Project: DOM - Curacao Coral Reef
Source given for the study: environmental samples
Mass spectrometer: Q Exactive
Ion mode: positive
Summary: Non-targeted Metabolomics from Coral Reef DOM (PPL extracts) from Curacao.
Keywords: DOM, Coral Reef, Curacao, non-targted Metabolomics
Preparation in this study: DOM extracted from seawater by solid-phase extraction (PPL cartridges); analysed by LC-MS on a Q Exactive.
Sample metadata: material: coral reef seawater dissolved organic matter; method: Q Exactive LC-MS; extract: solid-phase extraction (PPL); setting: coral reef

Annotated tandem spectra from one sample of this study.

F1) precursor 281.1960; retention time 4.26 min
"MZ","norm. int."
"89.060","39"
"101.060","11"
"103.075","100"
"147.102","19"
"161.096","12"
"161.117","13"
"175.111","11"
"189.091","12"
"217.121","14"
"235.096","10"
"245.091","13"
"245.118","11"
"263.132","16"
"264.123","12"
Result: Ion C13H29O6+, likely [M+H]+ of C13H28O6; structure open.
Annotated peaks: 161.117 C8H17O3+ loss of C5H12O3; 147.102 C7H15O3+ loss of C6H14O3; 103.075 C5H11O2+ loss of C8H18O4; 101.060 C5H9O2+ loss of C8H20O4; 89.060 C4H9O2+ loss of C9H20O4

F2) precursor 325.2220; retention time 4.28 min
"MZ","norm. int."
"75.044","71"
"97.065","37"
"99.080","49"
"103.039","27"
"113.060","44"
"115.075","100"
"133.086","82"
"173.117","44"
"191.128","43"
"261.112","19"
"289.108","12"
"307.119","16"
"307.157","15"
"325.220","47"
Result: Ion C15H33O7+, likely [M+H]+ of C15H32O7; structure open.
Annotated peaks: 325.220 precursor; 191.128 C9H19O4+ loss of C6H14O3; 173.117 C9H17O3+ loss of C6H16O4; 133.086 C6H13O3+ loss of C9H20O4; 115.075 C6H11O2+; 113.060 C6H9O2+; 103.039 C4H7O3+; 99.080 C6H11O+; 97.065 C6H9O+; 75.044 C3H7O2+

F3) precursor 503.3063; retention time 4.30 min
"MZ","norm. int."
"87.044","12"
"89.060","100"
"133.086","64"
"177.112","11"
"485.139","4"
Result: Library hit: undecaethylene glycol; C22H46O12; [M+H]+; O(CCO)CCOCCOCCOCCOCCOCCOCCOCCOCCOCCO.
Annotated peaks: 177.112 C8H17O4+ (*CCOCCOCCOCCO); 133.086 C6H13O3+ (*CCOCCOCCO); 89.060 C4H9O2+ (*CCOCCO); 87.044 C4H7O2+

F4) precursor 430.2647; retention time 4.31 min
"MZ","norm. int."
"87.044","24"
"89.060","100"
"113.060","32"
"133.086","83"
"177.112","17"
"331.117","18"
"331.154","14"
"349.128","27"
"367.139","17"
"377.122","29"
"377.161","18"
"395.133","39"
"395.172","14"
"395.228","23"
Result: Ion C18H40NO10+, likely [M+NH4]+ of C18H36O10; structure open.
Annotated peaks: 395.228 C18H35O9+ loss of H2O + NH3; 177.112 C8H17O4+; 133.086 C6H13O3+; 113.060 C6H9O2+; 89.060 C4H9O2+; 87.044 C4H7O2+
Chance of each structure for C18H36O10 [M+NH4]+: COC(=O)CCOCCOCCOCCOCCOCCOCCOCCO: 0.23; O=C(O)CCCOCCOCCOCCOCCOCCOCCOCCO (in silico): 0.03; something else: 0.74

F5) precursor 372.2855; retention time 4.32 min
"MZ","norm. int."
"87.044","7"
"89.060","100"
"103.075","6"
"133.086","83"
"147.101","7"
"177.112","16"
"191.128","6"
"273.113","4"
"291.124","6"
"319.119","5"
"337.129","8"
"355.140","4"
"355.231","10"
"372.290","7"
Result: Ion C19H38N3O4+, likely [M+H]+ of C19H37N3O4; structure open.
Annotated peaks: 372.290 precursor; 191.128 C9H19O4+ loss of C10H19N3; 147.101 C7H15O3+; 103.075 C5H11O2+; 87.044 C4H7O2+

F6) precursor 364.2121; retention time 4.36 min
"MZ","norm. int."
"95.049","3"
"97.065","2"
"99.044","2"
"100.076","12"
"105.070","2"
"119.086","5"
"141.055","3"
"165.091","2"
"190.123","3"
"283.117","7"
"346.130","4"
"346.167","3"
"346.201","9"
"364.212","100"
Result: Composition C20H30NO5+; not identified further.
Annotated peaks: 364.212 precursor; 346.201 C20H28NO4+ loss of H2O; 190.123 C12H16NO+ loss of C8H14O4; 165.091 C10H13O2+ loss of C10H17NO3; 141.055 C7H9O3+; 119.086 C9H11+; 105.070 C8H9+; 100.076 C5H10NO+; 99.044 C5H7O2+; 97.065 C6H9O+; 95.049 C6H7O+

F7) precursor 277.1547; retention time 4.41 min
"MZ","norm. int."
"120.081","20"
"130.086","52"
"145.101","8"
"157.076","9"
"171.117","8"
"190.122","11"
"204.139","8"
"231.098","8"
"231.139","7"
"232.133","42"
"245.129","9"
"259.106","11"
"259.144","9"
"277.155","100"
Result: Composition C15H21N2O3+; not identified further.
Annotated peaks: 277.155 precursor; 259.144 C15H19N2O2+ loss of H2O; 245.129 C14H17N2O2+ loss of CH4O; 232.133 C14H18NO2+ loss of CH3NO; 204.139 C13H18NO+ loss of C2H3NO2; 190.122 C12H16NO+ loss of C3H5NO2; 171.117 C13H15+ loss of C2H6N2O3; 157.076 C10H9N2+ loss of C5H12O3; 145.101 C11H13+ loss of C4H8N2O3; 130.086 C6H12NO2+ loss of C9H9NO; 120.081 C8H10N+ loss of C7H11NO3

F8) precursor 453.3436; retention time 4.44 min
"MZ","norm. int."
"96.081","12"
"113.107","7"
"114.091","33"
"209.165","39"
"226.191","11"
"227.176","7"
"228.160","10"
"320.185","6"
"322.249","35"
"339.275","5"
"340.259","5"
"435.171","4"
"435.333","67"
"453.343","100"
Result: Composition C24H45N4O4+; not identified further.
Annotated peaks: 453.343 precursor; 435.333 C24H43N4O3+ loss of H2O; 340.259 C18H34N3O3+ loss of C6H11NO; 339.275 C18H35N4O2+ loss of C6H10O2; 322.249 C18H32N3O2+ loss of C6H13NO2; 228.160 C12H22NO3+; 227.176 C12H23N2O2+; 226.191 C12H24N3O+; 209.165 C12H21N2O+; 114.091 C6H12NO+; 113.107 C6H13N2+; 96.081 C6H10N+

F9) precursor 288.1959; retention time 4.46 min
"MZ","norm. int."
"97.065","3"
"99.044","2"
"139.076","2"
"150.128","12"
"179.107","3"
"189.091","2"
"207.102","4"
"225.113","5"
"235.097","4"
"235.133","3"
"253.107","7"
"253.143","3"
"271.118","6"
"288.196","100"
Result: Composition C18H26NO2+; not identified further.
Annotated peaks: 288.196 precursor; 189.091 C12H13O2+ loss of C6H13N; 179.107 C11H15O2+ loss of C7H11N; 150.128 C10H16N+ loss of C8H10O2; 139.076 C8H11O2+ loss of C10H15N; 99.044 C5H7O2+ loss of C13H19N; 97.065 C6H9O+ loss of C12H17NO

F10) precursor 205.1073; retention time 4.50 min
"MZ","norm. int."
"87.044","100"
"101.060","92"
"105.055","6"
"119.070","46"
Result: Ion C9H17O5+, likely [M+H]+ of C9H16O5; structure open.
Annotated peaks: 119.070 C5H11O3+ loss of C4H6O2; 105.055 C4H9O3+ loss of C5H8O2; 101.060 C5H9O2+ loss of C4H8O3; 87.044 C4H7O2+ loss of C5H10O3

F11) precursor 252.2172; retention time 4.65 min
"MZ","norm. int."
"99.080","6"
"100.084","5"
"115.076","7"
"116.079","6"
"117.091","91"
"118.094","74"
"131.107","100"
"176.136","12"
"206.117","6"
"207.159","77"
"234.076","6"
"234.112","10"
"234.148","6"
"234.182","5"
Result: Ion C12H30NO4+, likely [M+NH4]+ of C12H26O4; structure open.
Annotated peaks: 207.159 C10H23O4+ loss of C2H7N; 131.107 C7H15O2+ loss of C5H15NO2; 117.091 C6H13O2+ loss of C6H17NO2; 115.076 C6H11O2+ loss of C6H19NO2; 99.080 C6H11O+ loss of C6H19NO3

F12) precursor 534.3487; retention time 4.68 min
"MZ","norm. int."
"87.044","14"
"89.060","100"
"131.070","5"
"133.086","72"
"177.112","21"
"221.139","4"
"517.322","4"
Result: Ion C23H52NO12+, likely [M+NH4]+ of C23H48O12; structure open.
Annotated peaks: 221.139 C10H21O5+; 177.112 C8H17O4+; 133.086 C6H13O3+; 131.070 C6H11O3+; 89.060 C4H9O2+; 87.044 C4H7O2+
Chance of each structure for C23H48O12 [M+NH4]+: CC(O)COCCOCCOCCOCCOCCOCCOCCOCCOCCOCCO: 0.30; COCCOCCOCCOCCOCCOCCOCCOCCOCCOCCOCCO: 0.28; OCCCOCCOCCOCCOCCOCCOCCOCCOCCOCCOCCO: 0.12; CC(CO)OCCOCCOCCOCCOCCOCCOCCOCCOCCOCCO (in silico): 0.03; something else: 0.27

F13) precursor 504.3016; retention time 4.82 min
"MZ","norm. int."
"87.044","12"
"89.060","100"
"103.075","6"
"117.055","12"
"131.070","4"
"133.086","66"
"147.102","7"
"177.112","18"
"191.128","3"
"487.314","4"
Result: Ion C21H46NO12+, likely [M+NH4]+ of C21H42O12; structure open.
Annotated peaks: 177.112 C8H17O4+; 147.102 C7H15O3+; 133.086 C6H13O3+; 117.055 C5H9O3+; 103.075 C5H11O2+; 89.060 C4H9O2+; 87.044 C4H7O2+
Chance of each structure for C21H42O12 [M+NH4]+: O=C(O)CCOCCOCCOCCOCCOCCOCCOCCOCCOCCO: 0.15; COC(=O)COCCOCCOCCOCCOCCOCCOCCOCCOCCO: 0.07; something else: 0.78

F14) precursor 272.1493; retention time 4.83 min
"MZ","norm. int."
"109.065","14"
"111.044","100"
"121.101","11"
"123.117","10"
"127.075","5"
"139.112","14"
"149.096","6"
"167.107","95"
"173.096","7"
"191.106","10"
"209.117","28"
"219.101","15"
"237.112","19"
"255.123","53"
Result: Composition C13H22NO5+; not identified further.
Annotated peaks: 255.123 C13H19O5+ loss of NH3; 237.112 C13H17O4+ loss of H2O + NH3; 219.101 C13H15O3+ loss of 2 H2O + NH3; 209.117 C12H17O3+ loss of CH5NO2; 191.106 C12H15O2+ loss of CH7NO3; 173.096 C12H13O+ loss of CH9NO4; 167.107 C10H15O2+ loss of C3H7NO3; 149.096 C10H13O+ loss of C3H9NO4; 139.112 C9H15O+ loss of C4H7NO4; 127.075 C7H11O2+ loss of C6H11NO3; 123.117 C9H15+ loss of C4H7NO5; 121.101 C9H13+ loss of C4H9NO5; 111.044 C6H7O2+ loss of C7H15NO3; 109.065 C7H9O+ loss of C6H13NO4

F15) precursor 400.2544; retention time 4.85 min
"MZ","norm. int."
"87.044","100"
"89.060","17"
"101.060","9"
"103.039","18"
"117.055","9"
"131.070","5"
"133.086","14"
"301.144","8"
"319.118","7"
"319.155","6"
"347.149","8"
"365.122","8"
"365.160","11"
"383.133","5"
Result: Ion C17H38NO9+, likely [M+NH4]+ of C17H34O9; structure open.
Annotated peaks: 133.086 C6H13O3+; 131.070 C6H11O3+; 117.055 C5H9O3+; 103.039 C4H7O3+; 101.060 C5H9O2+; 89.060 C4H9O2+; 87.044 C4H7O2+

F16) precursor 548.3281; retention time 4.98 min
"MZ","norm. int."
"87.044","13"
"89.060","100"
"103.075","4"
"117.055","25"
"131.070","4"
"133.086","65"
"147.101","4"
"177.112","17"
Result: Ion C23H50NO13+, likely [M+NH4]+ of C23H46O13; structure open. Likely class: Carboxylic acids and derivatives.
Annotated peaks: 177.112 C8H17O4+; 147.101 C7H15O3+; 133.086 C6H13O3+; 117.055 C5H9O3+; 103.075 C5H11O2+; 89.060 C4H9O2+; 87.044 C4H7O2+
Chance of each structure for C23H46O13 [M+NH4]+: O=C(O)CCOCCOCCOCCOCCOCCOCCOCCOCCOCCOCCO: 0.20; COC(=O)COCCOCCOCCOCCOCCOCCOCCOCCOCCOCCO: 0.12; O=COCCOCCOCCOCCOCCOCCOCCOCCOCCOCCOCCO (in silico): 0.11; something else: 0.57

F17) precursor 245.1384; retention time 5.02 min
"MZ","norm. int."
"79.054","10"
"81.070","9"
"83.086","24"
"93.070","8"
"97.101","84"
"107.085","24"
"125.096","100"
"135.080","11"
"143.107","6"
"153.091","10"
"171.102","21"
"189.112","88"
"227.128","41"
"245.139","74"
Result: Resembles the [M+H]+ spectrum of Diethyl 2-methyl-3-oxosuccinate (CCOC(=O)C(=O)C(C)C(=O)OCC, m/z 203.0914); the precursor differs by +C3H6. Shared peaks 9, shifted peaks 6. That gives C12H20O5 ([M+H]+). Treat the relationship as a lead only.
Annotated peaks: 245.139 precursor; 189.112 C9H17O4+ loss of C3H4O; 171.102 C9H15O3+ loss of C3H6O2; 153.091 C9H13O2+ loss of C3H8O3; 135.080 C9H11O+ loss of C3H10O4; 125.096 C8H13O+ loss of C4H8O4; 107.085 C8H11+ loss of C4H10O5; 97.101 C7H13+ loss of C5H8O5; 93.070 C7H9+ loss of C5H12O5; 83.086 C6H11+ loss of C6H10O5; 81.070 C6H9+ loss of C6H12O5; 79.054 C6H7+ loss of C6H14O5

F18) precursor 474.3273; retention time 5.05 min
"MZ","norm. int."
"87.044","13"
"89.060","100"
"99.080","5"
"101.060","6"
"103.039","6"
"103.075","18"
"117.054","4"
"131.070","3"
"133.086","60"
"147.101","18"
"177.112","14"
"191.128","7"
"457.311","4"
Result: Ion C21H48NO10+, likely [M+NH4]+ of C21H44O10; structure open.
Annotated peaks: 191.128 C9H19O4+; 177.112 C8H17O4+; 147.101 C7H15O3+; 133.086 C6H13O3+; 103.075 C5H11O2+; 103.039 C4H7O3+; 101.060 C5H9O2+; 99.080 C6H11O+; 89.060 C4H9O2+; 87.044 C4H7O2+
Chance of each structure for C21H44O10 [M+NH4]+: CCOCCOCCOCCOCCOCCOCCOCCOCCOCCOC: 0.12; something else: 0.88

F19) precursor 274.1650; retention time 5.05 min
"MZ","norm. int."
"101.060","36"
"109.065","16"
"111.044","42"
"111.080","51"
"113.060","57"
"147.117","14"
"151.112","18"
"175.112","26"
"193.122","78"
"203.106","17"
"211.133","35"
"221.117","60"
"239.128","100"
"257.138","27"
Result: Composition C13H24NO5+; not identified further.
Annotated peaks: 257.138 C13H21O5+ loss of NH3; 239.128 C13H19O4+ loss of H2O + NH3; 221.117 C13H17O3+ loss of 2 H2O + NH3; 211.133 C12H19O3+ loss of CH5NO2; 203.106 C13H15O2+ loss of H9NO3; 193.122 C12H17O2+ loss of CH7NO3; 175.112 C12H15O+ loss of CH9NO4; 151.112 C10H15O+ loss of C3H9NO4; 147.117 C11H15+ loss of C2H9NO5; 113.060 C6H9O2+ loss of C7H15NO3; 111.080 C7H11O+ loss of C6H13NO4; 111.044 C6H7O2+ loss of C7H17NO3; 109.065 C7H9O+ loss of C6H15NO4; 101.060 C5H9O2+ loss of C8H15NO3

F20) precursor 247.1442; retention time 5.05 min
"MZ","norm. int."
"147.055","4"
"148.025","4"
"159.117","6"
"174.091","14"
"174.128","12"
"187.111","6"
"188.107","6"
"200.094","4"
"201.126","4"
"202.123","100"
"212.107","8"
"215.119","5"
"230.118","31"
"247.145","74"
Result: Composition C14H19N2O2+; not identified further.
Annotated peaks: 247.145 precursor; 230.118 C14H16NO2+ loss of NH3; 215.119 C13H15N2O+ loss of CH4O; 212.107 C14H14NO+ loss of H2O + NH3; 202.123 C13H16NO+ loss of CH3NO; 188.107 C12H14NO+ loss of C2H5NO; 187.111 C13H15O+ loss of CH4N2O; 174.128 C12H16N+ loss of C2H3NO2; 174.091 C11H12NO+ loss of C3H7NO; 159.117 C12H15+ loss of C2H4N2O2; 147.055 C8H7N2O+ loss of C6H12O

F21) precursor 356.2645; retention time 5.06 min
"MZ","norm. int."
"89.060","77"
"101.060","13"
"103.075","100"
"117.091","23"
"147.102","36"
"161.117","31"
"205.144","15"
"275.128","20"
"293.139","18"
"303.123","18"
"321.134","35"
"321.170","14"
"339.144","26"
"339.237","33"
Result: Ion C16H38NO7+, likely [M+NH4]+ of C16H34O7; structure open. Likely class: Organooxygen compounds.
Annotated peaks: 339.237 C16H35O7+ loss of NH3; 161.117 C8H17O3+ loss of C8H21NO4; 147.102 C7H15O3+; 117.091 C6H13O2+; 103.075 C5H11O2+; 101.060 C5H9O2+; 89.060 C4H9O2+

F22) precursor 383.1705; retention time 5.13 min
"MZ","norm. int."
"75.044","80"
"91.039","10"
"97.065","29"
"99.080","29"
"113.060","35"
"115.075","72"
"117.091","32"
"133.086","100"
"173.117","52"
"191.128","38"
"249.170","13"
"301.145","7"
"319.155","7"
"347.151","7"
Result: Best ion formula, uncertain: C19H27O8+.
Annotated peaks: 191.128 C9H19O4+ loss of C10H8O4; 173.117 C9H17O3+; 133.086 C6H13O3+; 117.091 C6H13O2+; 115.075 C6H11O2+; 113.060 C6H9O2+; 99.080 C6H11O+; 97.065 C6H9O+; 91.039 C3H7O3+; 75.044 C3H7O2+

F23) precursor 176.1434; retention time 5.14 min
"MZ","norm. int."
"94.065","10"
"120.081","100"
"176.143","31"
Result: Composition C12H18N+; not identified further.
Annotated peaks: 176.143 precursor; 120.081 C8H10N+ loss of C4H8; 94.065 C6H8N+ loss of C6H10

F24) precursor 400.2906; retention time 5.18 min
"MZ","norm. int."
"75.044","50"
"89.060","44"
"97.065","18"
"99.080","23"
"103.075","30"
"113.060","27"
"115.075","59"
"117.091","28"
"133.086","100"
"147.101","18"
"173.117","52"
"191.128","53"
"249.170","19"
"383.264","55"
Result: Ion C18H42NO8+, likely [M+NH4]+ of C18H38O8; structure open.
Annotated peaks: 383.264 C18H39O8+ loss of NH3; 191.128 C9H19O4+; 173.117 C9H17O3+; 147.101 C7H15O3+; 133.086 C6H13O3+; 117.091 C6H13O2+; 115.075 C6H11O2+; 113.060 C6H9O2+; 103.075 C5H11O2+; 99.080 C6H11O+; 97.065 C6H9O+; 89.060 C4H9O2+; 75.044 C3H7O2+

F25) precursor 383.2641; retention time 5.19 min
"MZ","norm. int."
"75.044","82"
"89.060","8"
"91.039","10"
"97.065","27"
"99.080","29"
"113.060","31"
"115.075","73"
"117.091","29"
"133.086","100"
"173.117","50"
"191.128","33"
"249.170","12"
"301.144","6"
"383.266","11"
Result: Ion C18H39O8+, likely [M+H]+ of C18H38O8; structure open.
Annotated peaks: 383.266 precursor; 249.170 C12H25O5+ loss of C6H14O3; 191.128 C9H19O4+ loss of C9H20O4; 173.117 C9H17O3+; 133.086 C6H13O3+; 117.091 C6H13O2+; 115.075 C6H11O2+; 113.060 C6H9O2+; 99.080 C6H11O+; 97.065 C6H9O+; 91.039 C3H7O3+; 89.060 C4H9O2+; 75.044 C3H7O2+

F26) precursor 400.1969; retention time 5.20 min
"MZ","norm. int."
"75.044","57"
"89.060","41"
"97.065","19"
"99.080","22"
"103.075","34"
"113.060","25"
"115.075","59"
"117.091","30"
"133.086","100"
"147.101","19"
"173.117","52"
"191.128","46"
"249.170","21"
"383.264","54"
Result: Ion C19H30NO8+, likely [M+NH4]+ of C19H26O8; structure open.
Annotated peaks: 249.170 C12H25O5+ loss of C7H5NO3; 191.128 C9H19O4+; 173.117 C9H17O3+; 147.101 C7H15O3+; 133.086 C6H13O3+; 117.091 C6H13O2+; 115.075 C6H11O2+; 113.060 C6H9O2+; 103.075 C5H11O2+; 99.080 C6H11O+; 97.065 C6H9O+; 89.060 C4H9O2+; 75.044 C3H7O2+

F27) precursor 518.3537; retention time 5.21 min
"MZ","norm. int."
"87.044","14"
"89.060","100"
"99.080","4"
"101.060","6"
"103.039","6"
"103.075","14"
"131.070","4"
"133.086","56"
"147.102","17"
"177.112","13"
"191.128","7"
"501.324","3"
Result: Ion C23H52NO11+, likely [M+NH4]+ of C23H48O11; structure open.
Annotated peaks: 191.128 C9H19O4+; 177.112 C8H17O4+; 147.102 C7H15O3+; 133.086 C6H13O3+; 131.070 C6H11O3+; 103.075 C5H11O2+; 103.039 C4H7O3+; 101.060 C5H9O2+; 89.060 C4H9O2+; 87.044 C4H7O2+

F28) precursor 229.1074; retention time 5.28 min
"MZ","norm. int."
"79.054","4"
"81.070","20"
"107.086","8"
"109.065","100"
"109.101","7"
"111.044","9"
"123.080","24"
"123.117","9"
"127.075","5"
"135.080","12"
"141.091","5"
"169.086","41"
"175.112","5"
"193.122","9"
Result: Ion C11H17O5+, likely [M+H]+ of C11H16O5; structure open.
Annotated peaks: 169.086 C9H13O3+ loss of C2H4O2; 141.091 C8H13O2+ loss of C3H4O3; 135.080 C9H11O+ loss of C2H6O4; 127.075 C7H11O2+ loss of C4H6O3; 123.117 C9H15+ loss of C2H2O5; 123.080 C8H11O+ loss of C3H6O4; 111.044 C6H7O2+ loss of C5H10O3; 109.101 C8H13+ loss of C3H4O5; 109.065 C7H9O+ loss of C4H8O4; 107.086 C8H11+ loss of C3H6O5; 81.070 C6H9+ loss of C5H8O5; 79.054 C6H7+ loss of C5H10O5

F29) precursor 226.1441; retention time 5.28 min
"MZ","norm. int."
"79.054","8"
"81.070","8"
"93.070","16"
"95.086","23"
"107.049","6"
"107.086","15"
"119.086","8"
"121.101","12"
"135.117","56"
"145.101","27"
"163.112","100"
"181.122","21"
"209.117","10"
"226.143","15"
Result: Composition C12H20NO3+; not identified further.
Annotated peaks: 226.143 precursor; 209.117 C12H17O3+ loss of NH3; 181.122 C11H17O2+ loss of CH3NO; 163.112 C11H15O+ loss of CH5NO2; 145.101 C11H13+ loss of CH7NO3; 135.117 C10H15+ loss of C2H5NO3; 121.101 C9H13+ loss of C3H7NO3; 119.086 C9H11+ loss of C3H9NO3; 107.086 C8H11+ loss of C4H9NO3; 107.049 C7H7O+ loss of C5H13NO2; 95.086 C7H11+ loss of C5H9NO3; 93.070 C7H9+ loss of C5H11NO3; 81.070 C6H9+ loss of C6H11NO3; 79.054 C6H7+ loss of C6H13NO3

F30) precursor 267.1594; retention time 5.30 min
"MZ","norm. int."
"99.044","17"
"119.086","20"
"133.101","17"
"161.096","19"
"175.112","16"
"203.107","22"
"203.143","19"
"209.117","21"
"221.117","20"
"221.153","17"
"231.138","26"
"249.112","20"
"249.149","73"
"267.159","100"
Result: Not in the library, but it fragments like parthenolide (C=C1C(=O)OC2C1CCC(C)=CCCC1(C)OC21) offset by +18.0106 = +H2O. (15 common, 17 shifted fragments) Ion formula C15H23O4+. The formula is firmer than the structure.
Annotated peaks: 267.159 precursor; 249.149 C15H21O3+ loss of H2O; 231.138 C15H19O2+ loss of 2 H2O; 221.153 C14H21O2+ loss of CH2O2; 221.117 C13H17O3+ loss of C2H6O; 209.117 C12H17O3+ loss of C3H6O; 203.143 C14H19O+ loss of CH2O2 + H2O; 203.107 C13H15O2+ loss of C2H8O2; 175.112 C12H15O+ loss of C3H8O3; 161.096 C11H13O+ loss of C4H10O3; 133.101 C10H13+ loss of C5H10O4; 119.086 C9H11+ loss of C6H12O4

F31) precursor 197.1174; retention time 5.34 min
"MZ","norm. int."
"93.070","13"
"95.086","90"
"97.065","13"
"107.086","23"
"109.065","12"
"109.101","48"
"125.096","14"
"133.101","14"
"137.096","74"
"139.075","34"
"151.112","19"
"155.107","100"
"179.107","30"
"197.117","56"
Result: Ion C11H17O3+, likely [M+H]+ of C11H16O3; structure open.
Annotated peaks: 197.117 precursor; 179.107 C11H15O2+ loss of H2O; 155.107 C9H15O2+ loss of C2H2O; 151.112 C10H15O+ loss of CH2O2; 139.075 C8H11O2+ loss of C3H6O; 137.096 C9H13O+ loss of C2H4O2; 133.101 C10H13+ loss of CH2O2 + H2O; 125.096 C8H13O+ loss of C3H4O2; 109.101 C8H13+ loss of C3H4O3; 109.065 C7H9O+ loss of C4H8O2; 107.086 C8H11+ loss of C3H6O3; 97.065 C6H9O+ loss of C5H8O2; 95.086 C7H11+ loss of C4H6O3; 93.070 C7H9+ loss of C4H8O3

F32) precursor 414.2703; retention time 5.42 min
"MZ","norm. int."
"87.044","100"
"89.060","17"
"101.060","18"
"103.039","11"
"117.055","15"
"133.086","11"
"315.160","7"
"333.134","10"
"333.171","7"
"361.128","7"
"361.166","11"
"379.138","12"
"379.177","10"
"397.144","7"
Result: Ion C18H40NO9+, likely [M+NH4]+ of C18H36O9; structure open.
Annotated peaks: 133.086 C6H13O3+; 117.055 C5H9O3+; 103.039 C4H7O3+; 101.060 C5H9O2+; 89.060 C4H9O2+; 87.044 C4H7O2+
Chance of each structure for C18H36O9 [M+NH4]+: CCOCCOCCOCCOCCOCCOCCOCCC(=O)OC: 0.10; CCOC(=O)CCOCCOCCOCCOCCOCCOCCOC: 0.05; CC(C)(C)OC(=O)COCCOCCOCCOCCOCCOCCO: 0.03; something else: 0.82

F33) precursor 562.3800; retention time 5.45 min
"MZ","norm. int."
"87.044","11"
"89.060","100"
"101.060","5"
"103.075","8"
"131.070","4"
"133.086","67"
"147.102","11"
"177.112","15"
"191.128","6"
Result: Ion C25H56NO12+, likely [M+NH4]+ of C25H52O12; structure open.
Annotated peaks: 191.128 C9H19O4+; 177.112 C8H17O4+; 147.102 C7H15O3+; 133.086 C6H13O3+; 103.075 C5H11O2+; 101.060 C5H9O2+; 89.060 C4H9O2+; 87.044 C4H7O2+
Chance of each structure for C25H52O12 [M+NH4]+: CC(C)OCCOCCOCCOCCOCCOCCOCCOCCOCCOCCOCCO: 0.06; CCOCCOCCOCCOCCOCCOCCOCCOCCOCCOCCOCCOC: 0.05; CC(COCCOCCOCCOCCOCCO)OCC(C)OCC(C)OCCOCCOCCO (in silico): 0.04; something else: 0.85
